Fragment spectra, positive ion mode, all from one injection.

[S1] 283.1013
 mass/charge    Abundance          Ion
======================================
    151.0631         1.00  C8H9NO2+•
    150.0796         0.29 C8H10N2O+•
    152.0619         0.13
    110.0371         0.04
    153.0664         0.03
    136.0636         0.02
    137.0525         0.02
    153.0388         0.02
    180.0407         0.02
    106.0643         0.01
    127.0827         0.01
    121.0362         0.01
    238.0986         0.01
    132.0792         0.01
    154.0797         0.01
    222.1292         0.01
    112.0551         0.01
    178.0901         0.01
Result: Likely formula C11H14N4O5 ([M+H]+, ion C11H15N4O5+). RT 33 s.
Structure candidates for C11H14N4O5 [M+H]+, most likely first: 1-Methylinosine, Cn1cnc2c(ncn2C2OC(CO)C(O)C2O)c1=O 0.06 | 6-O-methylinosine, COc1ncnc2c1ncn2C1OC(CO)C(O)C1O 0.05 | not listed 0.89

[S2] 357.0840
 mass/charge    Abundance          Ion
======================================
    277.1300         1.00 C13H17N4O3+ (SO3 lost)
    261.0989         0.43 C12H13N4O3+ (CH4O3S lost)
    262.1028         0.34
    278.1274         0.16
    216.1070         0.11
    263.1074         0.09
    244.0937         0.06 C9H14N3O5+
    233.1057         0.05
    247.0796         0.05
    123.0687         0.05
    219.0913         0.04
    105.0405         0.04
    233.0768         0.03
    216.0764         0.03
    167.0785         0.03
    279.1404         0.02
    183.1092         0.02
    184.0710         0.02
Result: Likely formula C13H16N4O6S ([M+H]+, ion C13H17N4O6S+). RT 78 s.
Structure candidates for C13H16N4O6S [M+H]+, most likely first: COc1cc(Cc2cnc(N)nc2N)cc(OC)c1OS(=O)(=O)O (in silico) 0.15 | not listed 0.85

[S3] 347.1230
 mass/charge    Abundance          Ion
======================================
    226.0871         1.00 C14H12NO2+
    241.0975         0.99 C14H13N2O2+
    287.1037         0.68 C15H15N2O4+ (C2H4O2 lost)
    301.1185         0.55 C16H17N2O4+ (CH2O2 lost)
    208.0604         0.53 C10H10NO4+
    256.0970         0.43 C15H14NO3+ (C2H5NO3 lost)
    138.0555         0.39   C7H8NO2+
    283.1068         0.38 C16H15N2O3+ (CH2O2 + H2O lost)
    242.0895         0.38 C10H14N2O5+•
    319.1278         0.37 C16H19N2O5+ (CO lost)
    269.0945         0.34
    182.0823         0.31  C9H12NO3+
    227.0843         0.31
    198.0933         0.29
    268.0960         0.29 C16H14NO3+ (CH5NO3 lost)
    347.1269         0.28  precursor
    284.0913         0.27 C16H14NO4+ (CH5NO2 lost)
    255.1146         0.23 C15H15N2O2+ (C2H4O4 lost)
Result: Ion formula C17H19N2O6+; adduct and structure open. RT 163 s.

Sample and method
Source given for the study: animalia
Mass spectrometer: maXis
Preparation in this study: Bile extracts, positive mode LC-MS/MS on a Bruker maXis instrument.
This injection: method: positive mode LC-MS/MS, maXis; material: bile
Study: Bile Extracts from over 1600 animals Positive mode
